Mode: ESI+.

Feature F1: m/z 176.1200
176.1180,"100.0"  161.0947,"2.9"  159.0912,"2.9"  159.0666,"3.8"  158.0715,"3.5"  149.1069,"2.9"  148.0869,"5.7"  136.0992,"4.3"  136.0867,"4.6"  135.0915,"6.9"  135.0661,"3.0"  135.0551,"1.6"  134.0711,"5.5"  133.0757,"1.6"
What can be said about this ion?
Composition C10H14N3+; not identified further. tR 830 s.
Annotated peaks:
- 176.1180 precursor
- 161.0947 C9H11N3+•
- 159.0912 C10H11N2+ (loss of NH3)
- 149.1069 C9H13N2+ (loss of HCN)
- 148.0869 C8H10N3+ (loss of C2H4)
- 136.0992 C8H12N2+•
- 136.0867 C7H10N3+ (loss of C3H4)
- 135.0915 C8H11N2+ (loss of C2H3N)
- 134.0711 C7H8N3+ (loss of C3H6)
- 133.0757 C8H9N2+ (loss of C2H5N)

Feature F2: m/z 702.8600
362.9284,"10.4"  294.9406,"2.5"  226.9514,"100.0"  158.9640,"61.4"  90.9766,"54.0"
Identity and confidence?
Unknown. tR 830 s.

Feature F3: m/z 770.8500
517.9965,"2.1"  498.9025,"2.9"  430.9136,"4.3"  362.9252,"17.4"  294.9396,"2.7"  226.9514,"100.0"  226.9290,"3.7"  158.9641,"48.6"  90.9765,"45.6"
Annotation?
No annotation. tR 830 s.

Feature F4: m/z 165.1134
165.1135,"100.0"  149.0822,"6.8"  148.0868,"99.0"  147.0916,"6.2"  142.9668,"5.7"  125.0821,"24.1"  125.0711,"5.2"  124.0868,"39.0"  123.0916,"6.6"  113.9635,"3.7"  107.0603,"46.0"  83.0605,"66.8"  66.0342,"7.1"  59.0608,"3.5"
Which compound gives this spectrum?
Composition C8H13N4+; not identified further. tR 831 s.
Annotated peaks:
- 165.1135 precursor
- 149.0822 C7H9N4+ (loss of CH4)
- 148.0868 C8H10N3+ (loss of NH3)
- 125.0821 C5H9N4+ (loss of C3H4)
- 124.0868 C6H10N3+ (loss of C2H3N)
- 123.0916 C7H11N2+ (loss of CH2N2)
- 107.0603 C6H7N2+ (loss of C2H6N2)
- 83.0605 C4H7N2+ (loss of C4H6N2)
- 66.0342 C4H4N+ (loss of C4H9N3)

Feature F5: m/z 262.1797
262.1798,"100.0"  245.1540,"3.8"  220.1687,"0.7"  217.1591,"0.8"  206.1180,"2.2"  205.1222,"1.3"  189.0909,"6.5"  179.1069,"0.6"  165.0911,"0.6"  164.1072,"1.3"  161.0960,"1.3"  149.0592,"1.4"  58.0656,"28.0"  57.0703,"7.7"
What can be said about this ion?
Composition C16H24NO2+; not identified further. tR 831 s.
Annotated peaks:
- 262.1798 precursor
- 245.1540 C16H21O2+ (loss of NH3)
- 206.1180 C12H16NO2+ (loss of C4H8)
- 205.1222 C13H17O2+ (loss of C3H7N)
- 189.0909 C12H13O2+ (loss of C4H11N)
- 164.1072 C10H14NO+ (loss of C6H10O)
- 161.0960 C11H13O+ (loss of C5H11NO)
- 149.0592 C9H9O2+ (loss of C7H15N)
- 58.0656 C3H8N+
- 57.0703 C4H9+

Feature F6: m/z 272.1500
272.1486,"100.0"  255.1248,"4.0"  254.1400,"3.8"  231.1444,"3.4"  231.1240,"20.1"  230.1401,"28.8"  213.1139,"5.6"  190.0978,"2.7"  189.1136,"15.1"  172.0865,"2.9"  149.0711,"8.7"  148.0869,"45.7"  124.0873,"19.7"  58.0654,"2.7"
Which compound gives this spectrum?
No confident match or formula. tR 831 s.

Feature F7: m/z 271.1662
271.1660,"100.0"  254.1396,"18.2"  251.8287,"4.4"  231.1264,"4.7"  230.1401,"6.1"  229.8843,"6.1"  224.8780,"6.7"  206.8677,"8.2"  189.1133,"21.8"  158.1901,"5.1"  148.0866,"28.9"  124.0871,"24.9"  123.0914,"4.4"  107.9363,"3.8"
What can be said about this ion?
Composition C14H19N6+; not identified further. Another ion of the same compound would help confirm this. tR 833 s.
Annotated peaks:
- 271.1660 precursor
- 254.1396 C14H16N5+ (loss of NH3)
- 230.1401 C12H16N5+ (loss of C2H3N)
- 189.1133 C10H13N4+ (loss of C4H6N2)
- 148.0866 C8H10N3+ (loss of C6H9N3)
- 124.0871 C6H10N3+ (loss of C8H9N3)
- 123.0914 C7H11N2+ (loss of C7H8N4)

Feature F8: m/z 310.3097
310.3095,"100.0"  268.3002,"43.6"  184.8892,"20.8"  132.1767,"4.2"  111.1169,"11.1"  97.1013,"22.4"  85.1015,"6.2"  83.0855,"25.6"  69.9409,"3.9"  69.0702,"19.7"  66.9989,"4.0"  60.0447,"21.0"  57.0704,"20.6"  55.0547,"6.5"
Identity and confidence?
Composition C20H40NO+; not identified further. tR 833 s.
Ranked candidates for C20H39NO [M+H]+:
- N-[(Z)-octadec-9-enyl]acetamide, CCCCCCCCC=CCCCCCCCCNC(C)=O (0.30)
- something else (0.70)
Annotated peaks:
- 310.3095 precursor
- 268.3002 C18H38N+ (loss of C2H2O)
- 111.1169 C8H15+ (loss of C12H25NO)
- 97.1013 C7H13+
- 85.1015 C6H13+
- 83.0855 C6H11+
- 69.0702 C5H9+
- 60.0447 C2H6NO+
- 57.0704 C4H9+
- 55.0547 C4H7+

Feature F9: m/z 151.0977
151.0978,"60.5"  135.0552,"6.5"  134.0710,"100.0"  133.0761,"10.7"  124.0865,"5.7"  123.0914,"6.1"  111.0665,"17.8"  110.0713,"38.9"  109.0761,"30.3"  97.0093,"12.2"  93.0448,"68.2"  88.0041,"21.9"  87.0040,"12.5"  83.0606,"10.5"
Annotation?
Composition C7H11N4+; not identified further. tR 834 s.
Annotated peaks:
- 151.0978 precursor
- 134.0710 C7H8N3+ (loss of NH3)
- 124.0865 C6H10N3+ (loss of HCN)
- 111.0665 C4H7N4+ (loss of C3H4)
- 110.0713 C5H8N3+ (loss of C2H3N)
- 109.0761 C6H9N2+ (loss of CH2N2)
- 93.0448 C5H5N2+ (loss of C2H6N2)
- 83.0606 C4H7N2+ (loss of C3H4N2)

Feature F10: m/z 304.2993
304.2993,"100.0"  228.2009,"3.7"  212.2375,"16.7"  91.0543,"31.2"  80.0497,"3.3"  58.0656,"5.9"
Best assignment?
Composition C21H38N+; not identified further. Class: Benzene and substituted derivatives. tR 836 s.
Annotated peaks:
- 304.2993 precursor
- 212.2375 C14H30N+ (loss of C7H8)
- 91.0543 C7H7+
- 80.0497 C5H6N+
- 58.0656 C3H8N+

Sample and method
Mass spectrometer: Q Exactive
Run type: blank
Method: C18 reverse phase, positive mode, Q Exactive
Dataset: ONR Primary - Stool
